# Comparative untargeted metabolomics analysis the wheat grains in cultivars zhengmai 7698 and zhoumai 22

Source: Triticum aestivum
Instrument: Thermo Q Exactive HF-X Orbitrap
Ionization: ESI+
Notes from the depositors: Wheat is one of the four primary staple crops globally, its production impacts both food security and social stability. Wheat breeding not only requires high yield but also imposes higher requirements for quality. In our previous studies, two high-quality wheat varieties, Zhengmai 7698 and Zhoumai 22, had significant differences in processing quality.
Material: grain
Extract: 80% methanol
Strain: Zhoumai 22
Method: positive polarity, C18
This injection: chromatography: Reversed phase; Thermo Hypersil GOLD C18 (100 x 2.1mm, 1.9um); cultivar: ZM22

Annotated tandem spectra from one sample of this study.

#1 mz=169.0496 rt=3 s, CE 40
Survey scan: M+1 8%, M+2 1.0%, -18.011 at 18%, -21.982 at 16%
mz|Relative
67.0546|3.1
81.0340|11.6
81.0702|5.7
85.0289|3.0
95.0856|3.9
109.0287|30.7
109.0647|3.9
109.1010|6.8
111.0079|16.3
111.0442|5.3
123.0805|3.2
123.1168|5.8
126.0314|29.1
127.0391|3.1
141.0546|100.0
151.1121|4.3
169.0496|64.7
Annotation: Ion C8H9O4+, likely [M+H]+ of C8H8O4; structure open. Confidence 0.82.
Ranked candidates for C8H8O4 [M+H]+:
  0.30 2,6-Dimethoxyquinone, COC1=CC(=O)C=C(OC)C1=O
  0.17 2,5-Dimethoxy-1,4-benzoquinone, COC1=CC(=O)C(OC)=CC1=O
  0.09 4,5-dimethoxycyclohexa-3,5-diene-1,2-dione, COC1=CC(=O)C(=O)C=C1OC
  0.05 3,5-dimethoxycyclohexa-3,5-diene-1,2-dione, COC1=CC(=O)C(=O)C(OC)=C1
  0.39 not listed

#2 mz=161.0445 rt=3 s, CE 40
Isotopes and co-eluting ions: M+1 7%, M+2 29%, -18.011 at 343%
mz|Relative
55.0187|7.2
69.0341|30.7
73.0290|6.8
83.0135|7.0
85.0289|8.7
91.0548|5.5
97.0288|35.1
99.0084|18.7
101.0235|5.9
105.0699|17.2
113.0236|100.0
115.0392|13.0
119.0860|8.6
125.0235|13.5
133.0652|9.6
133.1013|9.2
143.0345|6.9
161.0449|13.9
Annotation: Ion formula C6H9O5+; adduct and structure open. Confidence 1.00.

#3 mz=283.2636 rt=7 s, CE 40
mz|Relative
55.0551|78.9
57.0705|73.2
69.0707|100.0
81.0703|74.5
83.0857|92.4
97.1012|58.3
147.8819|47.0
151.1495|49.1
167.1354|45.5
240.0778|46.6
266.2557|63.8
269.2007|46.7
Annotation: Ion formula C18H35O2+; adduct and structure open. Confidence 0.94.

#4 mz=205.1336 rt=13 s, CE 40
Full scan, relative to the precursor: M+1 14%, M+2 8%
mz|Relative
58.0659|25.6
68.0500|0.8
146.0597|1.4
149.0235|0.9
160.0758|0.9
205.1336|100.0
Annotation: Ion C12H17N2O+, likely [M+H]+ of C12H16N2O; structure open. Confidence 0.90.
Ranked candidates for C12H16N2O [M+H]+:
  0.48 N-Methylcytisine, CN1CC2CC(C1)c1cccc(=O)n1C2
  0.52 not listed

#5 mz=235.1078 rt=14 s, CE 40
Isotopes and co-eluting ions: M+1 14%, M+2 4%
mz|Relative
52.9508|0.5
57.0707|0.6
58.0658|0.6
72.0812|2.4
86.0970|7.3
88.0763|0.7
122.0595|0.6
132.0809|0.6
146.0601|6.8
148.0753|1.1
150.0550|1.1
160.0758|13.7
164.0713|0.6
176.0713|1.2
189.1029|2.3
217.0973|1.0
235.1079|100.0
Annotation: Ion C12H15N2O3+, likely [M+H]+ of C12H14N2O3; structure open. Confidence 0.89.
Ranked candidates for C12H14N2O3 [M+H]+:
  0.05 O=C(CO)NCCc1c[nH]c2ccc(O)cc12 (in silico)
  0.03 O=C(O)N1CC2CC(C1)c1cccc(=O)n1C2 (in silico)
  0.03 O=C(O)C1NCC2CC1Cn1c2cccc1=O (in silico)
  0.89 not listed

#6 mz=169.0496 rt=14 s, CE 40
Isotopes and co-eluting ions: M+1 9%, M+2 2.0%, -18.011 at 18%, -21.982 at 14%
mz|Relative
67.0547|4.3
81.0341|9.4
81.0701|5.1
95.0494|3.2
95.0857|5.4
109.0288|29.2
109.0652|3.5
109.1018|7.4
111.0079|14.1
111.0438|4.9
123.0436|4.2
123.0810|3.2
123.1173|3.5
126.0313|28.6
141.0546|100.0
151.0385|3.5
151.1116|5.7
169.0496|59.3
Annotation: Ion C8H9O4+, likely [M+H]+ of C8H8O4; structure open. Confidence 0.82.
Ranked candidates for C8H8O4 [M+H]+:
  0.30 2,6-Dimethoxyquinone, COC1=CC(=O)C=C(OC)C1=O
  0.17 2,5-Dimethoxy-1,4-benzoquinone, COC1=CC(=O)C(OC)=CC1=O
  0.09 4,5-dimethoxycyclohexa-3,5-diene-1,2-dione, COC1=CC(=O)C(=O)C=C1OC
  0.05 3,5-dimethoxycyclohexa-3,5-diene-1,2-dione, COC1=CC(=O)C(=O)C(OC)=C1
  0.39 not listed

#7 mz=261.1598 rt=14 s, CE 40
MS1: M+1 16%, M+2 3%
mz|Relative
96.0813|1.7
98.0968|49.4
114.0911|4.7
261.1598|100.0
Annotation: Ion C15H21N2O2+, likely [M+H]+ of C15H20N2O2; structure open. Confidence 0.89.
Ranked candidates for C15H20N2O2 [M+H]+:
  0.10 Baptifoline, O=c1cccc2n1CC1CC2CN2CCC(O)CC12
  0.06 O=c1cccc2n1CC1CC2CN2CCCCC12O
  0.84 not listed

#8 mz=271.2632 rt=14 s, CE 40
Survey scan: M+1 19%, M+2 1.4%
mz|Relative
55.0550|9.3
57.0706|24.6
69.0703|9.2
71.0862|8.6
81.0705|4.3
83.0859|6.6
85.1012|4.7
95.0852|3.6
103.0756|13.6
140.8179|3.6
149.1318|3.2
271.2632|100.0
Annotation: Ion C17H35O2+, likely [M+H]+ of C17H34O2; structure open. Likely class: Fatty Acyls. Confidence 0.96.

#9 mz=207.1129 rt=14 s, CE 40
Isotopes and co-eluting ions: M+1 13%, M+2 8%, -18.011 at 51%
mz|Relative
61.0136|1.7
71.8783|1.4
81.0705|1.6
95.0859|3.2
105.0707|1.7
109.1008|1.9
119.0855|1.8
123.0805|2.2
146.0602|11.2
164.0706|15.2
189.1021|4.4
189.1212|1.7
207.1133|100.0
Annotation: Ion C11H15N2O2+, likely [M+H]+ of C11H14N2O2; structure open. Confidence 0.96.

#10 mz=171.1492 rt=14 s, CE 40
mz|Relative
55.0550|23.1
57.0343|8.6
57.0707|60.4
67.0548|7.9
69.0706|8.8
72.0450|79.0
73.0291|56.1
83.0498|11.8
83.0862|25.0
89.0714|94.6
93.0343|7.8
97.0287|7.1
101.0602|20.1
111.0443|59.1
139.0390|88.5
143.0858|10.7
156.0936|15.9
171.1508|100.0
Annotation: Ion formula C9H19N2O+; adduct and structure open. Confidence 0.94.

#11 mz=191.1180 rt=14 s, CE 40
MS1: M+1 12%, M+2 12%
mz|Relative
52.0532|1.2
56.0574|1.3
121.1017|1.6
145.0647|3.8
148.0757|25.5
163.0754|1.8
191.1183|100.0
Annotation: Ion formula C11H15N2O+; adduct and structure open. Likely class: Lupin alkaloids. May be an in-source fragment. Confidence 1.00.

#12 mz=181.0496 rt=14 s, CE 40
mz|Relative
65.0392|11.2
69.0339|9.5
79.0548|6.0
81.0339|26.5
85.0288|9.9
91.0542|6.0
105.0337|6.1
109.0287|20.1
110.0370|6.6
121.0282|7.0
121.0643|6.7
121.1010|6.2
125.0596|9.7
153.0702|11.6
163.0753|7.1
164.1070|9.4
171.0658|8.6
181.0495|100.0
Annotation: Ion formula C9H9O4+; adduct and structure open. Confidence 1.00.

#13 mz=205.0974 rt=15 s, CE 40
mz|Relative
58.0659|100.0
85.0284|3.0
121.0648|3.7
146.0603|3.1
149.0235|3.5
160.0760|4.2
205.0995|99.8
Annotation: Ion formula C11H13N2O2+; adduct and structure open. Confidence 0.95.

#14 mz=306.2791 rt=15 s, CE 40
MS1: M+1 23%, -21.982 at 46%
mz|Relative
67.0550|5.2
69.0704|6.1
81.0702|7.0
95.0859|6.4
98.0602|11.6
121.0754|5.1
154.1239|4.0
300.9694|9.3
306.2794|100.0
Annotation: Ion formula C20H36NO+; adduct and structure open. Confidence 1.00.

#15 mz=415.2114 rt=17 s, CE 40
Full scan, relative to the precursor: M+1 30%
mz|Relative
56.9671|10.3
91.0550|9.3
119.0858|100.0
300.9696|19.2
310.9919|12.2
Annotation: Ion formula C24H31O6+; adduct and structure open. Confidence 0.92.
Ranked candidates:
  0.30 Schizandrin, COc1cc2c(c(OC)c1OC)-c1c(cc(OC)c(OC)c1OC)CC(C)(O)C(C)C2 as [M+H-H2O]+
  0.10 CCc1ccc(C2OC3COC(c4ccc(CC)cc4)OC3C(C(O)CO)O2)cc1 as [M+H]+
  0.06 Dimethyldibenzylidene sorbitol, Cc1ccc(C2OC3COC(c4ccc(C)c(C)c4)OC3C(C(O)CO)O2)cc1C as [M+H]+
  0.54 not listed

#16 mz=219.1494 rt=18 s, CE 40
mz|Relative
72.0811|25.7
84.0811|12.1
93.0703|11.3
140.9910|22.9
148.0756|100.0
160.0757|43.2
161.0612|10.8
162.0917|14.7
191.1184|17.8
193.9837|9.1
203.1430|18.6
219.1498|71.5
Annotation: Ion C13H19N2O+, likely [M+H]+ of C13H18N2O; structure open. Confidence 0.93.
Ranked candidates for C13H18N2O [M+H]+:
  0.10 CCN1CC2CC(C1)c1cccc(=O)n1C2
  0.90 not listed

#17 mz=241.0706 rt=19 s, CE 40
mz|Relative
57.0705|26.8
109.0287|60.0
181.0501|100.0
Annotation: Ion formula C11H13O6+; adduct and structure open. Confidence 0.94.
Ranked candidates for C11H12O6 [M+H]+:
  0.14 COC(=O)C1=CC(OC)(OC(C)=O)C(=O)C=C1
  0.07 methyl 2-(3-acetyl-2-methoxy-6-oxopyran-4-yl)acetate, COC(=O)Cc1cc(=O)oc(OC)c1C(C)=O
  0.05 Fusarilactone B, COc1cc(=O)oc(C(C)=O)c1COC(C)=O
  0.04 COC1=C(OC)C(=O)C(COC(C)=O)=CC1=O
  0.03 5-(2-carboxyethyl)-4-hydroxy-2-methoxybenzoic acid, COc1cc(O)c(CCC(=O)O)cc1C(=O)O
  0.67 not listed

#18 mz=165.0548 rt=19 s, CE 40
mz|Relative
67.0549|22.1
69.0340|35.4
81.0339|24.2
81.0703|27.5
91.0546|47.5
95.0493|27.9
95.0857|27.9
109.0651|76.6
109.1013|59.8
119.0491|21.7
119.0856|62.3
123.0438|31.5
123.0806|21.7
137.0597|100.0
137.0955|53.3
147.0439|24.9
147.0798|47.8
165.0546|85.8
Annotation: Ion formula C9H9O3+; adduct and structure open. Confidence 0.99.

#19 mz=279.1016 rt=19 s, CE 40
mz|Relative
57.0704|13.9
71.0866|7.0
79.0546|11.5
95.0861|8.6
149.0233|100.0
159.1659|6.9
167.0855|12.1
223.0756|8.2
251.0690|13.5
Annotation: Ion formula C18H15O3+; adduct and structure open. Confidence 0.98.

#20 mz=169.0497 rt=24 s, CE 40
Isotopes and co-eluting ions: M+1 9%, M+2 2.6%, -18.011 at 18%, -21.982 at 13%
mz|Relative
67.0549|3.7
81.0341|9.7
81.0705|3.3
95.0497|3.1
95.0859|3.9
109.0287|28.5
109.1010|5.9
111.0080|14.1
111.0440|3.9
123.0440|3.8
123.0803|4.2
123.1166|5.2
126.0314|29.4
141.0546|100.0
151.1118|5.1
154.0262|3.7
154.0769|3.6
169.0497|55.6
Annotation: Ion formula C8H9O4+; adduct and structure open. Confidence 1.00.

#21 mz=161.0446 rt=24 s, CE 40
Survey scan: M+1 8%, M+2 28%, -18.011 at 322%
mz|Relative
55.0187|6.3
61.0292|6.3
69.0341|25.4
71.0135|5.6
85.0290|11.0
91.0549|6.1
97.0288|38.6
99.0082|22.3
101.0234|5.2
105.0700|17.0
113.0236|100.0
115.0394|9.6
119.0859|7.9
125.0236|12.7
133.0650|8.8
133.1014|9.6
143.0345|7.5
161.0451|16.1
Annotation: Ion formula C6H9O5+; adduct and structure open. Confidence 1.00.

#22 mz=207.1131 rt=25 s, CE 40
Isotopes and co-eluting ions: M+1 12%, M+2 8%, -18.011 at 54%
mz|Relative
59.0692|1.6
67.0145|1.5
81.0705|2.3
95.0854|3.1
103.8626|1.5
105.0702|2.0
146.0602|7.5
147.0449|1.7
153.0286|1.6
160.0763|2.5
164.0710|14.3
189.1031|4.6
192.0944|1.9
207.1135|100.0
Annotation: Ion C11H15N2O2+, likely [M+H]+ of C11H14N2O2; structure open. Confidence 0.96.

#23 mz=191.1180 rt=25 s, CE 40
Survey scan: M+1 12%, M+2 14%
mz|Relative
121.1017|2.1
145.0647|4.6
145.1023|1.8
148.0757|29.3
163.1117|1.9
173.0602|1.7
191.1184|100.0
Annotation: Ion formula C11H15N2O+; adduct and structure open. Likely class: Lupin alkaloids. May be an in-source fragment. Confidence 1.00.

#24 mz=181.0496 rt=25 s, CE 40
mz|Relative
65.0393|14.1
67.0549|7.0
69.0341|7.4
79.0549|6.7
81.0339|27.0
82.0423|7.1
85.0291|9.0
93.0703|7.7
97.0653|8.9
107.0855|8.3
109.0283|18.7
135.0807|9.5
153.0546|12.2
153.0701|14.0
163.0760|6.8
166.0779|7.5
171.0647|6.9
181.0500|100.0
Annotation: Ion formula C9H9O4+; adduct and structure open. Confidence 1.00.

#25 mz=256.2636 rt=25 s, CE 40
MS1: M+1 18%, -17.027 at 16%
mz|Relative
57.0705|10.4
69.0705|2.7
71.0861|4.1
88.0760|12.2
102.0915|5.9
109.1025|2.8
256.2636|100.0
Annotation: Level 3: C16H33NO | [M+H]+ | Palmitamide or isomer | O=C(N)CCCCCCCCCCCCCCC Shorthand FA 16:0 amide. The isomer 4-Dodecylmorpholine fits about as well. (Lipids and lipid-like molecules > Fatty Acyls)

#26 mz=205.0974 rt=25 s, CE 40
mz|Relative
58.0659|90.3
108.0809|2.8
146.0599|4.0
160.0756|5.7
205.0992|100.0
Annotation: Ion formula C11H13N2O2+; adduct and structure open. Confidence 0.95.

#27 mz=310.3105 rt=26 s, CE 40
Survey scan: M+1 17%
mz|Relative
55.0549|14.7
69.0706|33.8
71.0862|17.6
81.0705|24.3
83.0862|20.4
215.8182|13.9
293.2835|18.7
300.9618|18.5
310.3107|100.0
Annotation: Ion formula C20H40NO+; adduct and structure open. Confidence 0.97.

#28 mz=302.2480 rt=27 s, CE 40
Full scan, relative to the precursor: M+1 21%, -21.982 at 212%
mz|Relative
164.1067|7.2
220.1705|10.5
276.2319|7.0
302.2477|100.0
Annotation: Ion formula C20H32NO+; adduct and structure open. Confidence 0.99.

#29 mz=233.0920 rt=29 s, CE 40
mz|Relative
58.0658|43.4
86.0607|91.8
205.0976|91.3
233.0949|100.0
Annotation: Ion formula C12H13N2O3+; adduct and structure open. Confidence 0.99.
Ranked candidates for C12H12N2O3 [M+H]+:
  0.13 O=C1c2ccccc2N=C(O)C2CC(O)CN12
  0.08 O=C1C2COCCN2C(=O)N1c1ccccc1
  0.79 not listed
